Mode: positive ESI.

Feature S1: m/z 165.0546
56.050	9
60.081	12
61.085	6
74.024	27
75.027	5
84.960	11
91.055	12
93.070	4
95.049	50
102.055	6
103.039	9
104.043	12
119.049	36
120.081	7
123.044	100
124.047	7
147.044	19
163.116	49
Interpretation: Composition C9H9O3+; not identified further. (p = 0.99). Retention 0.3 min.
Assigned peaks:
- m/z 147.044 C9H7O2+ loss of H2O
- m/z 123.044 C7H7O2+ loss of C2H2O
- m/z 119.049 C8H7O+ loss of CH2O2
- m/z 95.049 C6H7O+ loss of C3H2O2
- m/z 93.070 C7H9+ loss of C2O3
- m/z 91.055 C7H7+ loss of C2H2O3

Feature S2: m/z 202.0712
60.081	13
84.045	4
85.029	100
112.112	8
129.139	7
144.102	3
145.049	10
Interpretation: Tentative composition C8H12NO5+. (p = 0.59). Retention 0.3 min.
Assigned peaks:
- m/z 145.049 C6H9O4+ loss of C2H3NO
- m/z 85.029 C4H5O2+ loss of C4H7NO3
- m/z 84.045 C4H6NO+ loss of C4H6O4

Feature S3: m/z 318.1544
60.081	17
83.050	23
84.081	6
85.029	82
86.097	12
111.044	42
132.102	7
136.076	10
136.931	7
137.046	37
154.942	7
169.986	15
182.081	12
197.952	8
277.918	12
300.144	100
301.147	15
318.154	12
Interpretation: Tentative composition C14H24NO7+. (p = 0.69). Retention 0.3 min.
Assigned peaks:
- m/z 318.154 precursor
- m/z 300.144 C14H22NO6+ loss of H2O
- m/z 182.081 C9H12NO3+ loss of C5H12O4
- m/z 137.046 C4H9O5+ loss of C10H15NO2
- m/z 136.076 C8H10NO+ loss of C6H14O6
- m/z 132.102 C6H14NO2+ loss of C8H10O5
- m/z 111.044 C6H7O2+
- m/z 86.097 C5H12N+
- m/z 85.029 C4H5O2+
- m/z 84.081 C5H10N+
- m/z 83.050 C5H7O+
- m/z 60.081 C3H10N+

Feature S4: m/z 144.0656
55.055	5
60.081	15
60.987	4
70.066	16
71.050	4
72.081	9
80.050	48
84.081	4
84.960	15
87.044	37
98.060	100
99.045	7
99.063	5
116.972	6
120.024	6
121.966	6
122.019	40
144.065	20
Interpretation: Composition C6H10NO3+; not identified further. (p = 0.97). Retention 0.4 min.
Assigned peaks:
- m/z 144.065 precursor
- m/z 99.045 C5H7O2+ loss of CH3NO
- m/z 98.060 C5H8NO+ loss of CH2O2
- m/z 87.044 C4H7O2+ loss of C2H3NO
- m/z 80.050 C5H6N+ loss of CH2O2 + H2O
- m/z 72.081 C4H10N+ loss of C2O3
- m/z 71.050 C4H7O+ loss of C2H3NO2
- m/z 70.066 C4H8N+ loss of C2H2O3
- m/z 60.081 C3H10N+ loss of C3O3
- m/z 55.055 C4H7+ loss of C2H3NO3

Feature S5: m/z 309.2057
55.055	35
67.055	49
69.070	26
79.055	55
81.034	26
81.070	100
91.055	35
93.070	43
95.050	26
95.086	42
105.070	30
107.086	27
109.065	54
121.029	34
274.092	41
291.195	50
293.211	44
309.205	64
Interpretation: Precursor ion composition C18H29O4+; no structure assigned. Retention 2.6 min.
Assigned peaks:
- m/z 309.205 precursor
- m/z 291.195 C18H27O3+ loss of H2O
- m/z 121.029 C7H5O2+ loss of C11H24O2
- m/z 109.065 C7H9O+
- m/z 107.086 C8H11+
- m/z 105.070 C8H9+
- m/z 95.086 C7H11+
- m/z 95.050 C6H7O+
- m/z 93.070 C7H9+
- m/z 91.055 C7H7+
- m/z 81.070 C6H9+
- m/z 81.034 C5H5O+
- m/z 79.055 C6H7+
- m/z 69.070 C5H9+
- m/z 67.055 C5H7+
- m/z 55.055 C4H7+

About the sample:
MS platform: Q Exactive
Preparation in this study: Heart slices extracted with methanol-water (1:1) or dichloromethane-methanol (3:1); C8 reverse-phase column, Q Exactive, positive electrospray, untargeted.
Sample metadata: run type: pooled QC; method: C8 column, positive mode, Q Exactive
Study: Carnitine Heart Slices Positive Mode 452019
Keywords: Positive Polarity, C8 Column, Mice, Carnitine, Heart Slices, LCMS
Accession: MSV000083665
